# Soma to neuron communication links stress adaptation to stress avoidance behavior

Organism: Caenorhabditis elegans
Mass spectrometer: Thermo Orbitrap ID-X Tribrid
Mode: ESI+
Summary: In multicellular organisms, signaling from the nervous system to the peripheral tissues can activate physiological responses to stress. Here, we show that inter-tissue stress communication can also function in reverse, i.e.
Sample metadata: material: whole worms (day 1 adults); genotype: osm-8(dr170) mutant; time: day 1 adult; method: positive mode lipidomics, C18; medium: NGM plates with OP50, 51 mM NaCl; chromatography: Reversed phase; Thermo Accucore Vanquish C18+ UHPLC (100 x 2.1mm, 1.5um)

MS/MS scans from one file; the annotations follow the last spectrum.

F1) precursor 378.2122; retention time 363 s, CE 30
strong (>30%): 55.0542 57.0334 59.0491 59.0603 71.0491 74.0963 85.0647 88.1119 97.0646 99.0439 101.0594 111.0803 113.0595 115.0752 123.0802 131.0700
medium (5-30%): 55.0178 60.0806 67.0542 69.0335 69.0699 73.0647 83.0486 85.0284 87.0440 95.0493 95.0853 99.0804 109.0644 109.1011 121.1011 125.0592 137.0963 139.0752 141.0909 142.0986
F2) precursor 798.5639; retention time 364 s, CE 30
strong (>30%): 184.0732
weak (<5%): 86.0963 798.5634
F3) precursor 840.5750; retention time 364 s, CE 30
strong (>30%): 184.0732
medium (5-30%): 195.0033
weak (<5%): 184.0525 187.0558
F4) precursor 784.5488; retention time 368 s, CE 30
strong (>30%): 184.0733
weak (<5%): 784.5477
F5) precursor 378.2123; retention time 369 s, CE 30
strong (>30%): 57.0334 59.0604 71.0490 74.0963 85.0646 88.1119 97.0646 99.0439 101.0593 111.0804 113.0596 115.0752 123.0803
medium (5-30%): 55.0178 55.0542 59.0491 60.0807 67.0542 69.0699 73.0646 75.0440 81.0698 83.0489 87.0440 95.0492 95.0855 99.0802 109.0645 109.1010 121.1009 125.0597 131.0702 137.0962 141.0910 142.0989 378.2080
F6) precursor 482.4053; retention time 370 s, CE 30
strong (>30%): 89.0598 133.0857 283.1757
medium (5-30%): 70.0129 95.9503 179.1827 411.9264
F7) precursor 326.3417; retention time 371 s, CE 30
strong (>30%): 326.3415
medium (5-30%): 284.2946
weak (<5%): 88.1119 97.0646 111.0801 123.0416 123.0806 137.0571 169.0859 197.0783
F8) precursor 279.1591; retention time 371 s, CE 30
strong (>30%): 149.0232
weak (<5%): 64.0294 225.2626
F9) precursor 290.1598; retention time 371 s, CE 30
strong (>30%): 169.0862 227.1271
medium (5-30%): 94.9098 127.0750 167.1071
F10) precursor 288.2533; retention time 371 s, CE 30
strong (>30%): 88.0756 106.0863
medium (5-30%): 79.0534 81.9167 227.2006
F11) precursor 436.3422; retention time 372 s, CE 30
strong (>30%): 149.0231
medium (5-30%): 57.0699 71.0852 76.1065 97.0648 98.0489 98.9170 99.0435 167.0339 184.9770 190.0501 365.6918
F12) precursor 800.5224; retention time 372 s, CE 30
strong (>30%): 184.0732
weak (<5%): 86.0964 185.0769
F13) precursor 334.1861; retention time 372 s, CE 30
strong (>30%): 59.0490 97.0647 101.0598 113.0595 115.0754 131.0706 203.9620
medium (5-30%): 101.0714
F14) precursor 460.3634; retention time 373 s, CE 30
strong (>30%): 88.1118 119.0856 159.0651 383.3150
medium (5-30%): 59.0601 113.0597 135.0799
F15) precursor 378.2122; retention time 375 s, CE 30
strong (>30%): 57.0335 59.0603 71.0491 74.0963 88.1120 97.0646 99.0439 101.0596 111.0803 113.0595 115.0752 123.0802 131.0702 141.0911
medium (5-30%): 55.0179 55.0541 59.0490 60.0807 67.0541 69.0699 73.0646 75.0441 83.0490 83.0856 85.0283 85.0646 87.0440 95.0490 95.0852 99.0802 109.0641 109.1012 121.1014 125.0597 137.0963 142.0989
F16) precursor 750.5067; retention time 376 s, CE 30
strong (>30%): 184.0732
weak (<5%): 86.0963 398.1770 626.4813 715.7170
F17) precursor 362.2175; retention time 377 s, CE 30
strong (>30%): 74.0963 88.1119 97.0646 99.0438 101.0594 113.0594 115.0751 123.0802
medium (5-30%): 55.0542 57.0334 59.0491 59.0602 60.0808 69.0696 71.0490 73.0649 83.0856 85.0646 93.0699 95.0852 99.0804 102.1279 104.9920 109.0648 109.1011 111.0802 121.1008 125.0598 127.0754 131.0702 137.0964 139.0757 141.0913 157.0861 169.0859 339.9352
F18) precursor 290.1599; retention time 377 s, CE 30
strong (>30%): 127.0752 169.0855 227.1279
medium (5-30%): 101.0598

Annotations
F1 (378.2122): Composition C17H32NO8+; not identified further.
F2 (798.5639): [M+H]+ of PC 36:4;O, C44H80NO9P. Estimated probability 0.98.
F3 (840.5750): Composition C46H83NO10P+; not identified further. Likely class: Glycerophospholipids.
F4 (784.5488): Ion formula probably C43H79NO9P+.
F5 (378.2123): Peaks explained: 123.0803 C8H11O+, 113.0596 C6H9O2+, 101.0593 C5H9O2+, 99.0439 C5H7O2+, 97.0646 C6H9O+, 57.0334 C3H5O+. Composition C17H32NO8+; not identified further. Estimated probability 0.91.
F6 (482.4053): Likely formula C25H52O7 ([M+NH4]+, ion C25H56NO7+). Likely class: Organooxygen compounds. Estimated probability 0.95.
Structure candidates for C25H52O7 [M+NH4]+, most likely first: CCCCCCCCCCCCCOCCOCCOCCOCCOCCOCCO 0.30 | CCCCCCCCCCCC(C)OCCOCCOCCOCCOCCOCCO (in silico) 0.04 | CC(C)CCCCCCCCCCOCCOCCOCCOCCOCCOCCO 0.03 | something else 0.63
F7 (326.3417): Composition C21H44NO+; not identified further. Estimated probability 1.00.
F8 (279.1591): Composition C16H23O4+; not identified further. Likely class: Benzene and substituted derivatives. Estimated probability 0.90.
Structure candidates for C16H22O4 [M+H]+, most likely first: Dibutyl phthalate, CCCCOC(=O)c1ccccc1C(=O)OCCCC 0.26 | Octyl hydrogen phthalate, CCCCCCCCOC(=O)c1ccccc1C(=O)O 0.04 | Diisobutyl phthalate, CC(C)COC(=O)c1ccccc1C(=O)OCC(C)C 0.04 | something else 0.66
F9 (290.1598): Composition C13H24NO6+; not identified further.
Structure candidates for C13H23NO6 [M+H]+, most likely first: diethyl 2-[(2S)-4-methyl-1-nitropentan-2-yl]propanedioate, CCOC(=O)C(C(=O)OCC)C(CC(C)C)C[N+](=O)[O-] 0.18 | something else 0.82
F10 (288.2533): [M+H]+ of C16H33NO3: Lauryl diethanolamide, CCCCCCCCCCCC(=O)N(CCO)CCO, or an isomer much like it. Likely class: Fatty Acyls. Estimated probability 0.98.
Structure candidates for C16H33NO3 [M+H]+, most likely first: Lauryl diethanolamide, CCCCCCCCCCCC(=O)N(CCO)CCO 0.16 | something else 0.84
F11 (436.3422): Likely formula C26H42O4 ([M+NH4]+, ion C26H46NO4+). Likely class: Benzene and substituted derivatives.
F12 (800.5224): Likely formula C46H74NO8P ([M+H]+, ion C46H75NO8P+). Likely class: Glycerophospholipids.
F13 (334.1861): Composition C15H28NO7+; not identified further. Estimated probability 0.97.
F14 (460.3634): Assigned ions: 383.3150 C23H43O4+, 159.0651 C7H11O4+, 119.0856 C9H11+. Composition C25H50NO6+; not identified further. Estimated probability 0.96.
F15 (378.2122): Composition C17H32NO8+; not identified further.
F16 (750.5067): Level 3: PC 34:6 | C42H72NO8P | [M+H]+. Sum composition; the individual chains are not resolved.
F17 (362.2175): Fragment formulas: 113.0594 C6H9O2+, 99.0438 C5H7O2+, 97.0646 C6H9O+. Composition C17H32NO7+; not identified further. Estimated probability 0.98.
F18 (290.1599): Composition C13H24NO6+; not identified further. Estimated probability 0.95.
